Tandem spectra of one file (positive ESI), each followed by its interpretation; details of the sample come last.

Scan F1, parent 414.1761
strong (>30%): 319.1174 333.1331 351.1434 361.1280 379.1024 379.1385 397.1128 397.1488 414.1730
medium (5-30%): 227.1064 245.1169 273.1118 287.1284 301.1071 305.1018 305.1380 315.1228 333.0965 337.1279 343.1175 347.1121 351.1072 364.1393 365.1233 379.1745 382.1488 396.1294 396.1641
The ion is C19H28NO9+. Estimated probability 1.00. Retention 246 s.
Assigned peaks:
414.1730 = precursor
397.1488 = C19H25O9+ loss of NH3
396.1641 = C19H26NO8+ loss of H2O
382.1488 = C18H24NO8+ loss of CH4O
379.1385 = C19H23O8+ loss of H2O + NH3
365.1233 = C18H21O8+ loss of CH7NO
364.1393 = C18H22NO7+ loss of CH6O2
361.1280 = C19H21O7+ loss of 2 H2O + NH3
351.1434 = C18H23O7+ loss of CH5NO2
351.1072 = C17H19O8+ loss of C2H9NO
347.1121 = C18H19O7+ loss of CH9NO2
343.1175 = C19H19O6+ loss of H9NO3
337.1279 = C17H21O7+ loss of C2H7NO2
333.1331 = C18H21O6+ loss of CH7NO3
333.0965 = C17H17O7+ loss of C2H11NO2
319.1174 = C17H19O6+ loss of C2H9NO3
315.1228 = C18H19O5+ loss of CH9NO4
305.1380 = C17H21O5+
305.1018 = C16H17O6+
301.1071 = C17H17O5+
273.1118 = C16H17O4+
245.1169 = C15H17O3+
227.1064 = C15H15O2+

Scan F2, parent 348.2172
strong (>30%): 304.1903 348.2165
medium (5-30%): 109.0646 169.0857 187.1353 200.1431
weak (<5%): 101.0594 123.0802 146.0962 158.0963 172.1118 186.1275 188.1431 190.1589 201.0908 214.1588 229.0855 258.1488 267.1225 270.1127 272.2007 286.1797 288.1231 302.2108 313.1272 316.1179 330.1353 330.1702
Ion C20H30NO4+, likely [M+H]+ of C20H29NO4; structure open. Estimated probability 0.85. Retention 248 s.
Assigned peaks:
348.2165 = precursor
304.1903 = C18H26NO3+ loss of C2H4O
302.2108 = C19H28NO2+ loss of CH2O2
286.1797 = C18H24NO2+ loss of C2H6O2
272.2007 = C18H26NO+ loss of C2H4O3
258.1488 = C16H20NO2+ loss of C4H10O2
214.1588 = C15H20N+
201.0908 = C13H13O2+
200.1431 = C14H18N+
190.1589 = C13H20N+
188.1431 = C13H18N+
187.1353 = C13H17N+•
186.1275 = C13H16N+
172.1118 = C12H14N+
169.0857 = C9H13O3+
158.0963 = C11H12N+
146.0962 = C10H12N+
123.0802 = C8H11O+
109.0646 = C7H9O+
101.0594 = C5H9O2+

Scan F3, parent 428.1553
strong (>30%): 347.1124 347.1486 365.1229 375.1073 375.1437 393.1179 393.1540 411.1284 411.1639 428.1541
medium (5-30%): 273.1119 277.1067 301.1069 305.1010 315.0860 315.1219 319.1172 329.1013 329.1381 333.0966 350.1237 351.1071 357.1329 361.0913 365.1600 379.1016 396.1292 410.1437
The ion is C19H26NO10+. Estimated probability 0.99. Retention 249 s.
Assigned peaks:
428.1541 = precursor
411.1284 = C19H23O10+ loss of NH3
410.1437 = C19H24NO9+ loss of H2O
396.1292 = C18H22NO9+ loss of CH4O
393.1179 = C19H21O9+ loss of H2O + NH3
379.1016 = C18H19O9+ loss of CH7NO
375.1073 = C19H19O8+ loss of 2 H2O + NH3
365.1229 = C18H21O8+ loss of CH5NO2
361.0913 = C18H17O8+ loss of CH9NO2
351.1071 = C17H19O8+ loss of C2H7NO2
350.1237 = C17H20NO7+ loss of C2H6O3
347.1124 = C18H19O7+ loss of CH7NO3
333.0966 = C17H17O7+ loss of C2H9NO3
329.1013 = C18H17O6+ loss of CH9NO4
319.1172 = C17H19O6+
315.1219 = C18H19O5+
315.0860 = C17H15O6+
305.1010 = C16H17O6+
301.1069 = C17H17O5+
277.1067 = C15H17O5+
273.1119 = C16H17O4+

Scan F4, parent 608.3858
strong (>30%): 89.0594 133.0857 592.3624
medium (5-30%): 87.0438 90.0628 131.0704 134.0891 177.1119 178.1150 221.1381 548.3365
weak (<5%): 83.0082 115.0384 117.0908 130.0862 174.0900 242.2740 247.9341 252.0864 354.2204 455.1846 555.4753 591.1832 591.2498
[M+NH4]+ of C26H54O14: HO-PEG13-OH, OCCOCCOCCOCCOCCOCCOCCOCCOCCOCCOCCOCCOCCO. Likely class: Organooxygen compounds. Estimated probability 0.93. Retention 249 s.
Structure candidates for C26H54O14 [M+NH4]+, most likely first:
HO-PEG13-OH, OCCOCCOCCOCCOCCOCCOCCOCCOCCOCCOCCOCCOCCO (93%)
not listed (7%)
Assigned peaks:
221.1381 = C10H21O5+
177.1119 = C8H17O4+
133.0857 = C6H13O3+
131.0704 = C6H11O3+
89.0594 = C4H9O2+
87.0438 = C4H7O2+

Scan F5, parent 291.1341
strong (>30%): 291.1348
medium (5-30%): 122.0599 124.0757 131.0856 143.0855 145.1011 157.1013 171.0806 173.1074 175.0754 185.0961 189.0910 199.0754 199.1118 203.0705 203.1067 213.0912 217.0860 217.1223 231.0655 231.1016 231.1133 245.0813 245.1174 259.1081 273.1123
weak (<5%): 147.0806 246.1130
Tentative composition C15H19N2O4+. Estimated probability 0.81. Retention 250 s.
Assigned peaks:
291.1348 = precursor
259.1081 = C14H15N2O3+ loss of CH4O
246.1130 = C14H16NO3+ loss of CH3NO
245.0813 = C14H13O4+ loss of CH6N2
231.1133 = C13H15N2O2+ loss of C2H4O2
231.1016 = C14H15O3+ loss of CH4N2O
231.0655 = C13H11O4+ loss of C2H8N2
217.1223 = C14H17O2+ loss of CH2N2O2
217.0860 = C13H13O3+ loss of C2H6N2O
213.0912 = C14H13O2+ loss of CH6N2O2
203.1067 = C13H15O2+ loss of C2H4N2O2
203.0705 = C12H11O3+ loss of C3H8N2O
199.1118 = C14H15O+ loss of CH4N2O3
199.0754 = C13H11O2+ loss of C2H8N2O2
189.0910 = C12H13O2+
185.0961 = C13H13O+
175.0754 = C11H11O2+
173.1074 = C11H13N2+
171.0806 = C12H11O+
157.1013 = C12H13+
147.0806 = C10H11O+
145.1011 = C11H13+
143.0855 = C11H11+
131.0856 = C10H11+
124.0757 = C7H10NO+
122.0599 = C7H8NO+

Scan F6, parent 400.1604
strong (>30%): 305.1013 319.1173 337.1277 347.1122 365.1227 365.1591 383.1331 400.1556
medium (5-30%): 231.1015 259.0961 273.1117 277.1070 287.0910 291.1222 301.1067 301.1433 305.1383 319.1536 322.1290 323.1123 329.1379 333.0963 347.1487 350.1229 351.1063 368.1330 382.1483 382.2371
The ion is C18H26NO9+. Estimated probability 1.00. Retention 251 s.
Assigned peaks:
400.1556 = precursor
383.1331 = C18H23O9+ loss of NH3
382.1483 = C18H24NO8+ loss of H2O
368.1330 = C17H22NO8+ loss of CH4O
365.1227 = C18H21O8+ loss of H2O + NH3
351.1063 = C17H19O8+ loss of CH7NO
350.1229 = C17H20NO7+ loss of CH6O2
347.1122 = C18H19O7+ loss of 2 H2O + NH3
337.1277 = C17H21O7+ loss of CH5NO2
333.0963 = C17H17O7+ loss of CH9NO2
323.1123 = C16H19O7+ loss of C2H7NO2
322.1290 = C16H20NO6+ loss of C2H6O3
319.1173 = C17H19O6+ loss of CH7NO3
305.1383 = C17H21O5+ loss of CH5NO4
305.1013 = C16H17O6+ loss of C2H9NO3
301.1067 = C17H17O5+ loss of CH9NO4
291.1222 = C16H19O5+
287.0910 = C16H15O5+
277.1070 = C15H17O5+
273.1117 = C16H17O4+
259.0961 = C15H15O4+
231.1015 = C14H15O3+

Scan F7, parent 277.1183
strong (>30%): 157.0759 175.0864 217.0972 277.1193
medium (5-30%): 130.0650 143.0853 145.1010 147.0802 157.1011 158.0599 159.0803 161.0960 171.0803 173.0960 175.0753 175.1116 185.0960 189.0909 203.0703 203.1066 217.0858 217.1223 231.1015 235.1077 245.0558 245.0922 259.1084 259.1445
The ion is C14H17N2O4+. Estimated probability 0.99. Retention 251 s.
Assigned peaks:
277.1193 = precursor
245.0922 = C13H13N2O3+ loss of CH4O
235.1077 = C12H15N2O3+ loss of C2H2O
217.0972 = C12H13N2O2+ loss of C2H4O2
217.0858 = C13H13O3+ loss of CH4N2O
203.1066 = C13H15O2+ loss of CH2N2O2
203.0703 = C12H11O3+ loss of C2H6N2O
189.0909 = C12H13O2+ loss of C2H4N2O2
185.0960 = C13H13O+ loss of CH4N2O3
175.1116 = C12H15O+
175.0864 = C10H11N2O+
175.0753 = C11H11O2+
173.0960 = C12H13O+
171.0803 = C12H11O+
161.0960 = C11H13O+
158.0599 = C10H8NO+
157.1011 = C12H13+
157.0759 = C10H9N2+
147.0802 = C10H11O+
145.1010 = C11H13+
143.0853 = C11H11+
130.0650 = C9H8N+

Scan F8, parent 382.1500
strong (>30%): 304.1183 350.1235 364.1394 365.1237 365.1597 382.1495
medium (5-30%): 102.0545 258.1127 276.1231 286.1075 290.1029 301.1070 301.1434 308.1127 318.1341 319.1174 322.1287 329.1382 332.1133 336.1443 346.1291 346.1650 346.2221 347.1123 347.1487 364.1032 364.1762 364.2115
The ion is C18H24NO8+. Estimated probability 0.97. Retention 253 s.
Assigned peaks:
382.1495 = precursor
364.1394 = C18H22NO7+ loss of H2O
350.1235 = C17H20NO7+ loss of CH4O
347.1123 = C18H19O7+ loss of H2O + NH3
336.1443 = C17H22NO6+ loss of CH2O2
332.1133 = C17H18NO6+ loss of CH6O2
322.1287 = C16H20NO6+ loss of C2H4O2
319.1174 = C17H19O6+ loss of CH5NO2
308.1127 = C15H18NO6+ loss of C3H6O2
304.1183 = C16H18NO5+ loss of C2H6O3
301.1070 = C17H17O5+ loss of CH7NO3
286.1075 = C16H16NO4+ loss of C2H8O4
276.1231 = C15H18NO4+
258.1127 = C15H16NO3+
102.0545 = C4H8NO2+

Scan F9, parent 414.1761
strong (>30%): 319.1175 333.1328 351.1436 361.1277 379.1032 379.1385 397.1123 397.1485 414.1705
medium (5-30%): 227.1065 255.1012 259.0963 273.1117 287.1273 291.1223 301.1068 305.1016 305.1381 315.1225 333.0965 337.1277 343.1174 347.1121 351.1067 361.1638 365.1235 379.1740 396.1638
The ion is C19H28NO9+. Estimated probability 1.00. Retention 255 s.
Assigned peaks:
414.1705 = precursor
397.1485 = C19H25O9+ loss of NH3
396.1638 = C19H26NO8+ loss of H2O
379.1385 = C19H23O8+ loss of H2O + NH3
365.1235 = C18H21O8+ loss of CH7NO
361.1277 = C19H21O7+ loss of 2 H2O + NH3
351.1436 = C18H23O7+ loss of CH5NO2
351.1067 = C17H19O8+ loss of C2H9NO
347.1121 = C18H19O7+ loss of CH9NO2
343.1174 = C19H19O6+ loss of H9NO3
337.1277 = C17H21O7+ loss of C2H7NO2
333.1328 = C18H21O6+ loss of CH7NO3
333.0965 = C17H17O7+ loss of C2H11NO2
319.1175 = C17H19O6+ loss of C2H9NO3
315.1225 = C18H19O5+ loss of CH9NO4
305.1381 = C17H21O5+
305.1016 = C16H17O6+
301.1068 = C17H17O5+
291.1223 = C16H19O5+
287.1273 = C17H19O4+
273.1117 = C16H17O4+
255.1012 = C16H15O3+
227.1065 = C15H15O2+

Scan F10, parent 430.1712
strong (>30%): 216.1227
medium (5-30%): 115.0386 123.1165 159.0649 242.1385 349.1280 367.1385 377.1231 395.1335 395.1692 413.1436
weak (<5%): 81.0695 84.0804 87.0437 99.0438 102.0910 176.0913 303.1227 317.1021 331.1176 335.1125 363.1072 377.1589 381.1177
The ion is C19H28NO10+. Estimated probability 0.99. Retention 255 s.
Assigned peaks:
413.1436 = C19H25O10+ loss of NH3
395.1335 = C19H23O9+ loss of H2O + NH3
377.1231 = C19H21O8+ loss of 2 H2O + NH3
367.1385 = C18H23O8+ loss of CH5NO2
363.1072 = C18H19O8+ loss of CH9NO2
349.1280 = C18H21O7+ loss of CH7NO3
335.1125 = C17H19O7+ loss of C2H9NO3
317.1021 = C17H17O6+
242.1385 = C12H20NO4+
216.1227 = C10H18NO4+
176.0913 = C7H14NO4+
159.0649 = C7H11O4+
123.1165 = C9H15+
115.0386 = C5H7O3+
81.0695 = C6H9+

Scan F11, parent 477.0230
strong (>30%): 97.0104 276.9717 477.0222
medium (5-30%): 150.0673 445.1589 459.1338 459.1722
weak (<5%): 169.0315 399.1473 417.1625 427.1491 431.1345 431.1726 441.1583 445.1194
Not annotated. Retention 257 s.

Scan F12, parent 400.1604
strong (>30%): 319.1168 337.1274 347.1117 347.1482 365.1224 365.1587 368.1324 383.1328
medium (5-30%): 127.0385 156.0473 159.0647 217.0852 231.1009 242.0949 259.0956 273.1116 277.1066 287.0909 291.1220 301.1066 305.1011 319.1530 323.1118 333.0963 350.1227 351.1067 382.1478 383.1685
Unassigned. Retention 257 s.

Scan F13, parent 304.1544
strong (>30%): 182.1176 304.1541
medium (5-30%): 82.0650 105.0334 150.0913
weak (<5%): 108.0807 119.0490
Level 2: Cocaine | C17H21NO4 | [M+H]+ | COC(=O)C1C(OC(=O)c2ccccc2)CC2CCC1N2C. Belongs to Benzenoids > Benzene and substituted derivatives. Retention 257 s.
Assigned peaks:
304.1541 = precursor
182.1176 = C10H16NO2+
150.0913 = C9H12NO+
119.0490 = C8H7O+
108.0807 = C7H10N+
105.0334 = C7H5O+ benzoyl
82.0650 = C5H8N+

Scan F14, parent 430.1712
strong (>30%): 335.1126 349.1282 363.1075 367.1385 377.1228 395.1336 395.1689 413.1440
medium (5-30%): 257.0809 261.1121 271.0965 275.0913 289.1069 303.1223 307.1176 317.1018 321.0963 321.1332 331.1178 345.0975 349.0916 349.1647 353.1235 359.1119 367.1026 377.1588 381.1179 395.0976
Ion C19H28NO10+, likely [M+NH4]+ of C19H24O10; structure open. Estimated probability 0.98. Retention 263 s.
Assigned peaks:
413.1440 = C19H25O10+ loss of NH3
395.1336 = C19H23O9+ loss of H2O + NH3
381.1179 = C18H21O9+ loss of CH7NO
377.1228 = C19H21O8+ loss of 2 H2O + NH3
367.1385 = C18H23O8+ loss of CH5NO2
367.1026 = C17H19O9+ loss of C2H9NO
363.1075 = C18H19O8+ loss of CH9NO2
359.1119 = C19H19O7+ loss of H9NO3
353.1235 = C17H21O8+ loss of C2H7NO2
349.1282 = C18H21O7+ loss of CH7NO3
349.0916 = C17H17O8+ loss of C2H11NO2
335.1126 = C17H19O7+ loss of C2H9NO3
331.1178 = C18H19O6+ loss of CH9NO4
321.1332 = C17H21O6+
321.0963 = C16H17O7+
317.1018 = C17H17O6+
307.1176 = C16H19O6+
303.1223 = C17H19O5+
289.1069 = C16H17O5+
271.0965 = C16H15O4+
261.1121 = C15H17O4+

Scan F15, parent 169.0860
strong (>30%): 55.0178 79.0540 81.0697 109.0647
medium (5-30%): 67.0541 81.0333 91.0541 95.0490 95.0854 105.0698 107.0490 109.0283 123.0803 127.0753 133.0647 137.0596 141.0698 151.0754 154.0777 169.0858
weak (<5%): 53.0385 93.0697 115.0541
The ion is C9H13O3+. Estimated probability 1.00. Retention 264 s.
Assigned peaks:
169.0858 = precursor
151.0754 = C9H11O2+ loss of H2O
137.0596 = C8H9O2+ loss of CH4O
133.0647 = C9H9O+ loss of 2 H2O
127.0753 = C7H11O2+ loss of C2H2O
123.0803 = C8H11O+ loss of CH2O2
109.0647 = C7H9O+ loss of C2H4O2
109.0283 = C6H5O2+ loss of C3H8O
107.0490 = C7H7O+ loss of C2H6O2
105.0698 = C8H9+ loss of CH2O2 + H2O
95.0854 = C7H11+ loss of C2H2O3
95.0490 = C6H7O+ loss of C3H6O2
91.0541 = C7H7+ loss of C2H6O3
81.0697 = C6H9+ loss of C3H4O3
81.0333 = C5H5O+ loss of C4H8O2
79.0540 = C6H7+ loss of C3H6O3
67.0541 = C5H7+
55.0178 = C3H3O+
53.0385 = C4H5+

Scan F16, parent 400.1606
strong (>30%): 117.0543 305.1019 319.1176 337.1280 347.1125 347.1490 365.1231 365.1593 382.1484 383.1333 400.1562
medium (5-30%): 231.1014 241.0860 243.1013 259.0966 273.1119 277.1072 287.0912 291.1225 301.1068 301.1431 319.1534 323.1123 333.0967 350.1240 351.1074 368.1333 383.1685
No confident match or formula. Retention 264 s.

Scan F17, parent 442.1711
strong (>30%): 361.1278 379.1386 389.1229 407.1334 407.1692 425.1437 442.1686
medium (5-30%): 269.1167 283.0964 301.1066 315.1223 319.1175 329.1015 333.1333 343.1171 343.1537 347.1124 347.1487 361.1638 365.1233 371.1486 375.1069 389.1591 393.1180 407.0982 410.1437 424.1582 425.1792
The ion is C20H28NO10+. Estimated probability 0.99. Retention 266 s.
Assigned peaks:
442.1686 = precursor
425.1437 = C20H25O10+ loss of NH3
410.1437 = C19H24NO9+ loss of CH4O
407.1334 = C20H23O9+ loss of H2O + NH3
393.1180 = C19H21O9+ loss of CH7NO
389.1229 = C20H21O8+ loss of 2 H2O + NH3
379.1386 = C19H23O8+ loss of CH5NO2
375.1069 = C19H19O8+ loss of CH9NO2
365.1233 = C18H21O8+ loss of C2H7NO2
361.1278 = C19H21O7+ loss of CH7NO3
347.1487 = C19H23O6+ loss of CH5NO4
347.1124 = C18H19O7+ loss of C2H9NO3
343.1171 = C19H19O6+ loss of CH9NO4
333.1333 = C18H21O6+
329.1015 = C18H17O6+
319.1175 = C17H19O6+
315.1223 = C18H19O5+
301.1066 = C17H17O5+
283.0964 = C17H15O4+
269.1167 = C17H17O3+

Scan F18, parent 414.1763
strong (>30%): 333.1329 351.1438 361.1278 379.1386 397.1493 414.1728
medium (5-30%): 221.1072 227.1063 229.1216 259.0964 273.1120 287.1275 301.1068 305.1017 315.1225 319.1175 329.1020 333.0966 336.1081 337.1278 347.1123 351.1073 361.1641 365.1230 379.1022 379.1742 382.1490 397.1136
The ion is C19H28NO9+. Estimated probability 1.00. Retention 268 s.
Assigned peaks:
414.1728 = precursor
397.1493 = C19H25O9+ loss of NH3
382.1490 = C18H24NO8+ loss of CH4O
379.1386 = C19H23O8+ loss of H2O + NH3
365.1230 = C18H21O8+ loss of CH7NO
361.1278 = C19H21O7+ loss of 2 H2O + NH3
351.1438 = C18H23O7+ loss of CH5NO2
351.1073 = C17H19O8+ loss of C2H9NO
347.1123 = C18H19O7+ loss of CH9NO2
337.1278 = C17H21O7+ loss of C2H7NO2
336.1081 = C16H18NO7+ loss of C3H10O2
333.1329 = C18H21O6+ loss of CH7NO3
333.0966 = C17H17O7+ loss of C2H11NO2
329.1020 = C18H17O6+ loss of CH11NO3
319.1175 = C17H19O6+ loss of C2H9NO3
315.1225 = C18H19O5+ loss of CH9NO4
305.1017 = C16H17O6+
301.1068 = C17H17O5+
287.1275 = C17H19O4+
273.1120 = C16H17O4+
229.1216 = C15H17O2+
227.1063 = C15H15O2+

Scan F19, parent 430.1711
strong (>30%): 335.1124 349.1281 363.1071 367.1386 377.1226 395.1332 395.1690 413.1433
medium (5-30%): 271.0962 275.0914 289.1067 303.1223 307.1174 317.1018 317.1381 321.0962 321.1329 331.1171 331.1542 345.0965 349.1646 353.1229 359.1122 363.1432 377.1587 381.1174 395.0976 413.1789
Ion C19H28NO10+, likely [M+NH4]+ of C19H24O10; structure open. Estimated probability 0.98. Retention 272 s.
Assigned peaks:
413.1433 = C19H25O10+ loss of NH3
395.1332 = C19H23O9+ loss of H2O + NH3
381.1174 = C18H21O9+ loss of CH7NO
377.1226 = C19H21O8+ loss of 2 H2O + NH3
367.1386 = C18H23O8+ loss of CH5NO2
363.1071 = C18H19O8+ loss of CH9NO2
359.1122 = C19H19O7+ loss of H9NO3
353.1229 = C17H21O8+ loss of C2H7NO2
349.1281 = C18H21O7+ loss of CH7NO3
345.0965 = C18H17O7+ loss of CH11NO3
335.1124 = C17H19O7+ loss of C2H9NO3
331.1171 = C18H19O6+ loss of CH9NO4
321.1329 = C17H21O6+
321.0962 = C16H17O7+
317.1381 = C18H21O5+
317.1018 = C17H17O6+
307.1174 = C16H19O6+
303.1223 = C17H19O5+
289.1067 = C16H17O5+
271.0962 = C16H15O4+

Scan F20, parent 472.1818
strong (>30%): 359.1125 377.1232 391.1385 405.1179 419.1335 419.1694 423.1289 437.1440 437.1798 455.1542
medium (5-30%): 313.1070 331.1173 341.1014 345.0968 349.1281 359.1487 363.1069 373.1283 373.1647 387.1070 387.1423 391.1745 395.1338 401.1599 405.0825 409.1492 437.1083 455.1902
Ion C21H30NO11+, likely [M+NH4]+ of C21H26O11; structure open. Estimated probability 0.98. Retention 272 s.
Assigned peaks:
455.1542 = C21H27O11+ loss of NH3
437.1440 = C21H25O10+ loss of H2O + NH3
423.1289 = C20H23O10+ loss of CH7NO
419.1335 = C21H23O9+ loss of 2 H2O + NH3
409.1492 = C20H25O9+ loss of CH5NO2
405.1179 = C20H21O9+ loss of CH9NO2
395.1338 = C19H23O9+ loss of C2H7NO2
391.1385 = C20H23O8+ loss of CH7NO3
387.1070 = C20H19O8+ loss of CH11NO3
377.1232 = C19H21O8+ loss of C2H9NO3
373.1283 = C20H21O7+ loss of CH9NO4
363.1069 = C18H19O8+
359.1487 = C20H23O6+
359.1125 = C19H19O7+
349.1281 = C18H21O7+
345.0968 = C18H17O7+
341.1014 = C19H17O6+
331.1173 = C18H19O6+
313.1070 = C18H17O5+

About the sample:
MS platform: Orbitrap Fusion Lumos
Study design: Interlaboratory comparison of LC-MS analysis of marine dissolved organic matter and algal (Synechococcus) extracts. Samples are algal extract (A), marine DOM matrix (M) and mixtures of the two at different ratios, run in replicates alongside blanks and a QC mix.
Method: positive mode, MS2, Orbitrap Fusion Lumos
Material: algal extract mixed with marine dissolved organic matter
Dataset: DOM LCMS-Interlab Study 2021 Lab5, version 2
